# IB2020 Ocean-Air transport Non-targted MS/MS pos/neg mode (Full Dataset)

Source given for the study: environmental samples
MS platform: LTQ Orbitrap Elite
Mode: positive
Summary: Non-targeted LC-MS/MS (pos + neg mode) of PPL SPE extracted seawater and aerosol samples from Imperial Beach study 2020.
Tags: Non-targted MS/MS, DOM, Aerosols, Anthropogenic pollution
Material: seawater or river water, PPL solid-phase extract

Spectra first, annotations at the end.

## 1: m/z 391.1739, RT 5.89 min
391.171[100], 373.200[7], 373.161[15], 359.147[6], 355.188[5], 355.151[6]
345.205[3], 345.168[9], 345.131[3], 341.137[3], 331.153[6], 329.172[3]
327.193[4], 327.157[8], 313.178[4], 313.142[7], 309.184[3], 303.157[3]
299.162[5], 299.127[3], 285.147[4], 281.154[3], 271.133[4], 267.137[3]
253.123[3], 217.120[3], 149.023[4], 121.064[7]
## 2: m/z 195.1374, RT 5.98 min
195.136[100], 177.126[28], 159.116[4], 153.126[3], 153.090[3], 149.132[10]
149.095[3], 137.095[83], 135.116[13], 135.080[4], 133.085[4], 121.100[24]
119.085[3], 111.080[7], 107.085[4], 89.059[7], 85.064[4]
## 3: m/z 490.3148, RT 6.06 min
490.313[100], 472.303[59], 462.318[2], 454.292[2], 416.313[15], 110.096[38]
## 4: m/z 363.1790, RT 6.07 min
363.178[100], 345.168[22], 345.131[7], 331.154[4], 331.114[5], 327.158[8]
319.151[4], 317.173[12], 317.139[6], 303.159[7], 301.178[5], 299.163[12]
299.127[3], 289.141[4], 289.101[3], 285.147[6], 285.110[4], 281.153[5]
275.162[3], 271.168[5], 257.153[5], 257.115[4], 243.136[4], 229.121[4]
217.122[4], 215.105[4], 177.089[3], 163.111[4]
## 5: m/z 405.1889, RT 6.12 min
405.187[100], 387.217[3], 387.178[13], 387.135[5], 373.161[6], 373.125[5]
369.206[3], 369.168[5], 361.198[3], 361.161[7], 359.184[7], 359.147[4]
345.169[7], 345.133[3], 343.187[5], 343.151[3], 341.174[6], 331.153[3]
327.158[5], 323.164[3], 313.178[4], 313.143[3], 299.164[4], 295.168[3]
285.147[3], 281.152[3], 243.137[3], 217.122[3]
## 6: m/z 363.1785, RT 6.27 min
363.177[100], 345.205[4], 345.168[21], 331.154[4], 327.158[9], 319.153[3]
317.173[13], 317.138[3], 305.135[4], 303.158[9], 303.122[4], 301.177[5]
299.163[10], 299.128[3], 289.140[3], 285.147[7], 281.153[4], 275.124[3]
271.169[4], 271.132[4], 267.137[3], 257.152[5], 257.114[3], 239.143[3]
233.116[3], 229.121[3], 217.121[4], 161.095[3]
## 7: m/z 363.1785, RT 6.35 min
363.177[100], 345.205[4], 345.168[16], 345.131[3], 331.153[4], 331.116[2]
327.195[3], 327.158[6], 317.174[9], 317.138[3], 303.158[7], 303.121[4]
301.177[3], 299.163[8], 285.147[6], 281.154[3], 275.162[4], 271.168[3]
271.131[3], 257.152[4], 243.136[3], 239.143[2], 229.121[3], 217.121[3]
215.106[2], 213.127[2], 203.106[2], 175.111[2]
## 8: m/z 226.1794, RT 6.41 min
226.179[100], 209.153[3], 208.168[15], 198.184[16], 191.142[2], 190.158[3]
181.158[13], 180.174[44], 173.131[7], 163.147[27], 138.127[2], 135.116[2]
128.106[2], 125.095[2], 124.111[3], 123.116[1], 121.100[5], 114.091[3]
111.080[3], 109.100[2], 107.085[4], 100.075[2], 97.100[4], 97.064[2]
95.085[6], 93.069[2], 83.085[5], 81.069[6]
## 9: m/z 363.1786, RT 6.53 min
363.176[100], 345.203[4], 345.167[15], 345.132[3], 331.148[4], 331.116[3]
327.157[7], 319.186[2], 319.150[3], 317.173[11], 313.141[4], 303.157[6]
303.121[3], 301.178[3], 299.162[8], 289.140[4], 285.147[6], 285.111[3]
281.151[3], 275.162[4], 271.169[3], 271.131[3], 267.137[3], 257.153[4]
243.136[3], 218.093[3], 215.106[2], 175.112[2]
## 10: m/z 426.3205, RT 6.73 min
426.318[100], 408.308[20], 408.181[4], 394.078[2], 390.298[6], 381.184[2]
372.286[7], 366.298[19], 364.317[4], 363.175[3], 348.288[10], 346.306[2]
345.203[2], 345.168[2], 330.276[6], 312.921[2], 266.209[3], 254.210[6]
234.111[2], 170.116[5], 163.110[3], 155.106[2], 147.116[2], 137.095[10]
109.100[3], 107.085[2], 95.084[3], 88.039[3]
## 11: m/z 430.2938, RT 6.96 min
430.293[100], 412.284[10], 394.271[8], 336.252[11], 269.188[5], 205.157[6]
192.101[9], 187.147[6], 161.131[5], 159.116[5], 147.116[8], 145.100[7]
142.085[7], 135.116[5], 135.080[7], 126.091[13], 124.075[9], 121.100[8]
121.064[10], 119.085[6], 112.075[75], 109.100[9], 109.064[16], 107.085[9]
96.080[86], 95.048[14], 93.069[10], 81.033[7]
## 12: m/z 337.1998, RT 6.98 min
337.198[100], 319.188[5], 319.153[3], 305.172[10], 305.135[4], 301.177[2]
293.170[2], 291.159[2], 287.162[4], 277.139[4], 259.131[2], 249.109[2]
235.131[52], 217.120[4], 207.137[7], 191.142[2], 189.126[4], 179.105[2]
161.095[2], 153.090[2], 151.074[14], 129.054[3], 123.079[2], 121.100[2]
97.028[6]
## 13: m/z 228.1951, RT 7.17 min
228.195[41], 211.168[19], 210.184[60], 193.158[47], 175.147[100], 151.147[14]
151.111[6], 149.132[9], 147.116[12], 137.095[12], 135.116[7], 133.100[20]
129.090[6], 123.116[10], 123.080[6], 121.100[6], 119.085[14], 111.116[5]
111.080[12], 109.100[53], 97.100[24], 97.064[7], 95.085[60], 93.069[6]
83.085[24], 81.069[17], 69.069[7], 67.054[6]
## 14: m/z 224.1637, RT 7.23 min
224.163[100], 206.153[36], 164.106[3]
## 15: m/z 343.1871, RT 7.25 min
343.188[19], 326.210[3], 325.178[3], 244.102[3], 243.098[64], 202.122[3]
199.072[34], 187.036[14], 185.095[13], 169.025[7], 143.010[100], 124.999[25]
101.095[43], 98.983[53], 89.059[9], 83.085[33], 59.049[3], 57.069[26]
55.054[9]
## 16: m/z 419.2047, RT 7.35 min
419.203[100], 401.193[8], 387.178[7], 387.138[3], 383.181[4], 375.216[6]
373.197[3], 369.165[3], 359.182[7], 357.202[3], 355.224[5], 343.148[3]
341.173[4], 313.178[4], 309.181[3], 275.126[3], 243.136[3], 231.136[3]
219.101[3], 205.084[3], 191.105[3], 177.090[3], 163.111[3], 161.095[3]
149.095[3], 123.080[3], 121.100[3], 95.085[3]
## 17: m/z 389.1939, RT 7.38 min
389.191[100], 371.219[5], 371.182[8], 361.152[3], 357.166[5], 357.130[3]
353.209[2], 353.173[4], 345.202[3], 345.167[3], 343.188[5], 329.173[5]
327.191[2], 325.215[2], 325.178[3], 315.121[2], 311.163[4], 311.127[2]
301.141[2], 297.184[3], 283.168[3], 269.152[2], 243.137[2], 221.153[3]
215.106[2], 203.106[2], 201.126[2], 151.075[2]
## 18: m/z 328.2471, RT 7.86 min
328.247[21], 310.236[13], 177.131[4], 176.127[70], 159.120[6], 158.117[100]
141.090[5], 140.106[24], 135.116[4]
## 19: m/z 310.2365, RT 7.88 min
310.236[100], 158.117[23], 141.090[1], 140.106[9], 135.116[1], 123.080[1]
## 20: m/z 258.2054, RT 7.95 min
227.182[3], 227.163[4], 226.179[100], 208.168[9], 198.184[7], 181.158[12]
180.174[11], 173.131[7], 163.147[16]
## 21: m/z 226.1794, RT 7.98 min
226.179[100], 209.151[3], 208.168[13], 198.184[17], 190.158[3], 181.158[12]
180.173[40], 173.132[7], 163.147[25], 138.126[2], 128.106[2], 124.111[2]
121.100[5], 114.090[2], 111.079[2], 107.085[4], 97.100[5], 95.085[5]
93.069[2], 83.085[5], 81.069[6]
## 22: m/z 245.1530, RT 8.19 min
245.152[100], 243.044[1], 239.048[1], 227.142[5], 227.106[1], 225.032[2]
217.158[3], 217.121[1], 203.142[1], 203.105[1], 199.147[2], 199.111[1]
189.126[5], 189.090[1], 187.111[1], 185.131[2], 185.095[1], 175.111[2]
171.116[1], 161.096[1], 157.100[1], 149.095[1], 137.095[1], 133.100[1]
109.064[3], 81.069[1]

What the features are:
1 (391.1739): The ion is C21H27O7+.
Annotated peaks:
- m/z 121.064 C8H9O+
- m/z 149.023 C8H5O3+
- m/z 217.120 C14H17O2+
- m/z 267.137 C18H19O2+
- m/z 285.147 C18H21O3+
- m/z 299.162 C19H23O3+
- m/z 303.157 C18H23O4+
- m/z 313.142 C19H21O4+
- m/z 313.178 C20H25O3+
- m/z 327.157 C20H23O4+
- m/z 329.172 C20H25O4+
- m/z 341.137 C20H21O5+
- m/z 345.131 C19H21O6+
- m/z 345.168 C20H25O5+
- m/z 355.151 C21H23O5+
- m/z 359.147 C20H23O6+
- m/z 373.161 C21H25O6+
- m/z 391.171 C21H27O7+ precursor
2 (195.1374): The ion is C12H19O2+.
Annotated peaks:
- m/z 85.064 C5H9O+
- m/z 107.085 C8H11+
- m/z 111.080 C7H11O+
- m/z 119.085 C9H11+
- m/z 121.100 C9H13+
- m/z 135.080 C9H11O+
- m/z 135.116 C10H15+
- m/z 137.095 C9H13O+
- m/z 149.132 C11H17+
- m/z 153.090 C9H13O2+
- m/z 159.116 C12H15+
- m/z 177.126 C12H17O+
- m/z 195.136 C12H19O2+ precursor
3 (490.3148): The ion is C28H44NO6+.
Annotated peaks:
- m/z 110.096 C7H12N+
- m/z 416.313 C26H42NO3+
- m/z 472.303 C28H42NO5+
- m/z 490.313 C28H44NO6+ precursor
Structure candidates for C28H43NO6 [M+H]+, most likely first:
- Borrelidin, CC1CC(C)CC(C)C(O)C(C#N)=CC=CCC(C2CCCC2C(=O)O)OC(=O)CC(O)C(C)C1: 14%
- something else: 86%
4 (363.1790): Likely formula C20H26O6 ([M+H]+, ion C20H27O6+).
Annotated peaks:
- m/z 163.111 C11H15O+
- m/z 177.089 C11H13O2+
- m/z 215.105 C14H15O2+
- m/z 217.122 C14H17O2+
- m/z 229.121 C15H17O2+
- m/z 243.136 C16H19O2+
- m/z 257.115 C16H17O3+
- m/z 257.153 C17H21O2+
- m/z 271.168 C18H23O2+
- m/z 275.162 C17H23O3+
- m/z 285.110 C17H17O4+
- m/z 285.147 C18H21O3+
- m/z 299.163 C19H23O3+
- m/z 301.178 C19H25O3+
- m/z 317.173 C19H25O4+
- m/z 319.151 C18H23O5+
- m/z 327.158 C20H23O4+
- m/z 345.168 C20H25O5+
- m/z 363.178 C20H27O6+ precursor
5 (405.1889): Likely formula C22H28O7 ([M+H]+, ion C22H29O7+).
Annotated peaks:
- m/z 217.122 C14H17O2+
- m/z 281.152 C19H21O2+
- m/z 285.147 C18H21O3+
- m/z 313.178 C20H25O3+
- m/z 343.151 C20H23O5+
- m/z 343.187 C21H27O4+
- m/z 359.147 C20H23O6+
- m/z 359.184 C21H27O5+
- m/z 361.161 C20H25O6+
- m/z 361.198 C21H29O5+
- m/z 369.168 C22H25O5+
- m/z 387.178 C22H27O6+
- m/z 405.187 C22H29O7+ precursor
6 (363.1785): Likely formula C20H26O6 ([M+H]+, ion C20H27O6+). Estimated probability 0.95.
Annotated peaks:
- m/z 161.095 C11H13O+
- m/z 217.121 C14H17O2+
- m/z 229.121 C15H17O2+
- m/z 233.116 C14H17O3+
- m/z 257.152 C17H21O2+
- m/z 267.137 C18H19O2+
- m/z 281.153 C19H21O2+
- m/z 285.147 C18H21O3+
- m/z 299.163 C19H23O3+
- m/z 301.177 C19H25O3+
- m/z 303.158 C18H23O4+
- m/z 305.135 C17H21O5+
- m/z 317.173 C19H25O4+
- m/z 319.153 C18H23O5+
- m/z 327.158 C20H23O4+
- m/z 345.168 C20H25O5+
- m/z 363.177 C20H27O6+ precursor
7 (363.1785): Likely formula C20H26O6 ([M+H]+, ion C20H27O6+). Estimated probability 0.95.
Annotated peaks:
- m/z 175.111 C12H15O+
- m/z 215.106 C14H15O2+
- m/z 217.121 C14H17O2+
- m/z 229.121 C15H17O2+
- m/z 243.136 C16H19O2+
- m/z 257.152 C17H21O2+
- m/z 271.131 C17H19O3+
- m/z 271.168 C18H23O2+
- m/z 275.162 C17H23O3+
- m/z 285.147 C18H21O3+
- m/z 299.163 C19H23O3+
- m/z 301.177 C19H25O3+
- m/z 303.121 C17H19O5+
- m/z 303.158 C18H23O4+
- m/z 317.174 C19H25O4+
- m/z 327.158 C20H23O4+
- m/z 331.153 C19H23O5+
- m/z 345.168 C20H25O5+
- m/z 363.177 C20H27O6+ precursor
8 (226.1794): The ion is C13H24NO2+. Estimated probability 0.99.
Annotated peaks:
- m/z 81.069 C6H9+
- m/z 83.085 C6H11+
- m/z 95.085 C7H11+
- m/z 97.100 C7H13+
- m/z 100.075 C5H10NO+
- m/z 107.085 C8H11+
- m/z 111.080 C7H11O+
- m/z 114.091 C6H12NO+
- m/z 121.100 C9H13+
- m/z 124.111 C8H14N+
- m/z 125.095 C8H13O+
- m/z 128.106 C7H14NO+
- m/z 138.127 C9H16N+
- m/z 163.147 C12H19+
- m/z 173.131 C13H17+
- m/z 180.174 C12H22N+
- m/z 181.158 C12H21O+
- m/z 190.158 C13H20N+
- m/z 191.142 C13H19O+
- m/z 198.184 C12H24NO+
- m/z 208.168 C13H22NO+
- m/z 209.153 C13H21O2+
- m/z 226.179 C13H24NO2+ precursor
9 (363.1786): The ion is C20H27O6+.
Annotated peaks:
- m/z 215.106 C14H15O2+
- m/z 218.093 C13H14O3+•
- m/z 243.136 C16H19O2+
- m/z 257.153 C17H21O2+
- m/z 267.137 C18H19O2+
- m/z 271.131 C17H19O3+
- m/z 275.162 C17H23O3+
- m/z 281.151 C19H21O2+
- m/z 285.111 C17H17O4+
- m/z 285.147 C18H21O3+
- m/z 299.162 C19H23O3+
- m/z 301.178 C19H25O3+
- m/z 303.121 C17H19O5+
- m/z 303.157 C18H23O4+
- m/z 313.141 C19H21O4+
- m/z 317.173 C19H25O4+
- m/z 327.157 C20H23O4+
- m/z 345.167 C20H25O5+
- m/z 363.176 C20H27O6+ precursor
10 (426.3205): Likely formula C24H43NO5 ([M+H]+, ion C24H44NO5+). Estimated probability 0.72.
Annotated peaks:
- m/z 88.039 C3H6NO2+
- m/z 95.084 C7H11+
- m/z 107.085 C8H11+
- m/z 109.100 C8H13+
- m/z 137.095 C9H13O+
- m/z 147.116 C11H15+
- m/z 155.106 C9H15O2+
- m/z 163.110 C11H15O+
- m/z 170.116 C9H16NO2+
- m/z 234.111 C13H16NO3+
- m/z 254.210 C15H28NO2+
- m/z 266.209 C16H28NO2+
- m/z 330.276 C22H36NO+
- m/z 366.298 C22H40NO3+
- m/z 390.298 C24H40NO3+
- m/z 408.308 C24H42NO4+
- m/z 426.318 C24H44NO5+ precursor
11 (430.2938): The ion is C26H40NO4+.
Annotated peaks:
- m/z 81.033 C5H5O+
- m/z 93.069 C7H9+
- m/z 95.048 C6H7O+
- m/z 96.080 C6H10N+
- m/z 107.085 C8H11+
- m/z 109.064 C7H9O+
- m/z 109.100 C8H13+
- m/z 112.075 C6H10NO+
- m/z 119.085 C9H11+
- m/z 121.064 C8H9O+
- m/z 121.100 C9H13+
- m/z 124.075 C7H10NO+
- m/z 126.091 C7H12NO+
- m/z 135.080 C9H11O+
- m/z 135.116 C10H15+
- m/z 142.085 C7H12NO2+
- m/z 145.100 C11H13+
- m/z 147.116 C11H15+
- m/z 159.116 C12H15+
- m/z 161.131 C12H17+
- m/z 187.147 C14H19+
- m/z 192.101 C11H14NO2+
- m/z 205.157 C14H21O+
- m/z 269.188 C19H25O+
- m/z 336.252 C20H34NO3+
- m/z 394.271 C26H36NO2+
- m/z 430.293 C26H40NO4+ precursor
12 (337.1998): The ion is C19H29O5+.
Annotated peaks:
- m/z 97.028 C5H5O2+
- m/z 129.054 C6H9O3+
- m/z 151.074 C9H11O2+
- m/z 189.126 C13H17O+
- m/z 207.137 C13H19O2+
- m/z 235.131 C14H19O3+
- m/z 287.162 C18H23O3+
- m/z 305.172 C18H25O4+
- m/z 319.188 C19H27O4+
- m/z 337.198 C19H29O5+ precursor
13 (228.1951): The ion is C13H26NO2+. Likely class: Fatty Acyls. Estimated probability 1.00.
Annotated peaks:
- m/z 67.054 C5H7+
- m/z 69.069 C5H9+
- m/z 81.069 C6H9+
- m/z 83.085 C6H11+
- m/z 93.069 C7H9+
- m/z 95.085 C7H11+
- m/z 97.064 C6H9O+
- m/z 97.100 C7H13+
- m/z 109.100 C8H13+
- m/z 111.080 C7H11O+
- m/z 111.116 C8H15+
- m/z 119.085 C9H11+
- m/z 121.100 C9H13+
- m/z 123.080 C8H11O+
- m/z 123.116 C9H15+
- m/z 129.090 C7H13O2+
- m/z 133.100 C10H13+
- m/z 135.116 C10H15+
- m/z 147.116 C11H15+
- m/z 149.132 C11H17+
- m/z 151.111 C10H15O+
- m/z 151.147 C11H19+
- m/z 175.147 C13H19+
- m/z 193.158 C13H21O+
- m/z 210.184 C13H24NO+
- m/z 211.168 C13H23O2+
- m/z 228.195 C13H26NO2+ precursor
14 (224.1637): Likely formula C13H21NO2 ([M+H]+, ion C13H22NO2+). Estimated probability 0.87.
Annotated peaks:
- m/z 164.106 C10H14NO+
- m/z 206.153 C13H20NO+
- m/z 224.163 C13H22NO2+ precursor
15 (343.1871): Likely formula C14H31O7P ([M+H]+, ion C14H32O7P+). Likely class: Organic phosphoric acids and derivatives.
Annotated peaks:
- m/z 55.054 C4H7+
- m/z 57.069 C4H9+
- m/z 83.085 C6H11+
- m/z 89.059 C4H9O2+
- m/z 98.983 H4O4P+
- m/z 101.095 C6H13O+
- m/z 124.999 C2H6O4P+
- m/z 143.010 C2H8O5P+
- m/z 169.025 C4H10O5P+
- m/z 185.095 C13H13O+
- m/z 187.036 C4H12O6P+
- m/z 199.072 C6H16O5P+
- m/z 243.098 C8H20O6P+
- m/z 343.188 C14H32O7P+ precursor
Structure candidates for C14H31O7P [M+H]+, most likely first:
- bis(2-butoxyethyl) 2-hydroxyethyl phosphate, CCCCOCCOP(=O)(OCCO)OCCOCCCC: 30%
- CCCCOCCOCCOP(=O)(O)OCCOCCCC (in silico): 11%
- something else: 59%
16 (419.2047): Likely formula C23H30O7 ([M+H]+, ion C23H31O7+). Estimated probability 0.71.
Annotated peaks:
- m/z 95.085 C7H11+
- m/z 121.100 C9H13+
- m/z 123.080 C8H11O+
- m/z 149.095 C10H13O+
- m/z 161.095 C11H13O+
- m/z 163.111 C11H15O+
- m/z 177.090 C11H13O2+
- m/z 191.105 C12H15O2+
- m/z 205.084 C12H13O3+
- m/z 219.101 C13H15O3+
- m/z 231.136 C15H19O2+
- m/z 243.136 C16H19O2+
- m/z 275.126 C16H19O4+
- m/z 313.178 C20H25O3+
- m/z 341.173 C21H25O4+
- m/z 359.182 C21H27O5+
- m/z 387.178 C22H27O6+
- m/z 401.193 C23H29O6+
- m/z 419.203 C23H31O7+ precursor
17 (389.1939): Best ion formula, uncertain: C22H29O6+. Estimated probability 0.60.
Annotated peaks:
- m/z 151.075 C9H11O2+
- m/z 201.126 C14H17O+
- m/z 203.106 C13H15O2+
- m/z 221.153 C14H21O2+
- m/z 243.137 C16H19O2+
- m/z 269.152 C18H21O2+
- m/z 283.168 C19H23O2+
- m/z 301.141 C18H21O4+
- m/z 311.127 C19H19O4+
- m/z 311.163 C20H23O3+
- m/z 315.121 C18H19O5+
- m/z 325.178 C21H25O3+
- m/z 329.173 C20H25O4+
- m/z 343.188 C21H27O4+
- m/z 345.167 C20H25O5+
- m/z 353.173 C22H25O4+
- m/z 357.166 C21H25O5+
- m/z 371.182 C22H27O5+
- m/z 389.191 C22H29O6+ precursor
18 (328.2471): [M+H]+ of C18H33NO4; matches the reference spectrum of CC(C)CC1NC(=O)CCCCCCCC(C)OC(=O)CC1O. A positional isomer or stereoisomer could give the same spectrum.
Annotated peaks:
- m/z 135.116 C10H15+
- m/z 140.106 C8H14NO+
- m/z 158.117 C8H16NO2+
- m/z 176.127 C8H18NO3+
- m/z 310.236 C18H32NO3+
- m/z 328.247 C18H34NO4+ precursor
19 (310.2365): The ion is C18H32NO3+. Estimated probability 0.99.
Annotated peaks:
- m/z 123.080 C8H11O+
- m/z 140.106 C8H14NO+
- m/z 141.090 C8H13O2+
- m/z 158.117 C8H16NO2+
- m/z 310.236 C18H32NO3+ precursor
20 (258.2054): Likely formula C14H27NO3 ([M+H]+, ion C14H28NO3+). Likely class: Fatty Acyls.
Annotated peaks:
- m/z 163.147 C12H19+
- m/z 173.131 C13H17+
- m/z 180.174 C12H22N+
- m/z 181.158 C12H21O+
- m/z 198.184 C12H24NO+
- m/z 208.168 C13H22NO+
- m/z 226.179 C13H24NO2+
Structure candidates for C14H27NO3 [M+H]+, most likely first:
- COC(=O)CCCCCCCCCCCC(N)=O (in silico): 9%
- 14-amino-14-oxotetradecanoic acid, NC(=O)CCCCCCCCCCCCC(=O)O (in silico): 3%
- something else: 88%
21 (226.1794): The ion is C13H24NO2+. Estimated probability 1.00.
Annotated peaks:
- m/z 81.069 C6H9+
- m/z 83.085 C6H11+
- m/z 93.069 C7H9+
- m/z 95.085 C7H11+
- m/z 97.100 C7H13+
- m/z 107.085 C8H11+
- m/z 111.079 C7H11O+
- m/z 114.090 C6H12NO+
- m/z 121.100 C9H13+
- m/z 124.111 C8H14N+
- m/z 128.106 C7H14NO+
- m/z 138.126 C9H16N+
- m/z 163.147 C12H19+
- m/z 173.132 C13H17+
- m/z 180.173 C12H22N+
- m/z 181.158 C12H21O+
- m/z 190.158 C13H20N+
- m/z 198.184 C12H24NO+
- m/z 208.168 C13H22NO+
- m/z 209.151 C13H21O2+
- m/z 226.179 C13H24NO2+ precursor
22 (245.1530): The ion is C16H21O2+.
Annotated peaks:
- m/z 81.069 C6H9+
- m/z 109.064 C7H9O+
- m/z 133.100 C10H13+
- m/z 137.095 C9H13O+
- m/z 149.095 C10H13O+
- m/z 157.100 C12H13+
- m/z 161.096 C11H13O+
- m/z 171.116 C13H15+
- m/z 175.111 C12H15O+
- m/z 185.095 C13H13O+
- m/z 185.131 C14H17+
- m/z 187.111 C13H15O+
- m/z 189.090 C12H13O2+
- m/z 189.126 C13H17O+
- m/z 199.111 C14H15O+
- m/z 199.147 C15H19+
- m/z 203.105 C13H15O2+
- m/z 203.142 C14H19O+
- m/z 217.121 C14H17O2+
- m/z 217.158 C15H21O+
- m/z 227.142 C16H19O+
- m/z 245.152 C16H21O2+ precursor
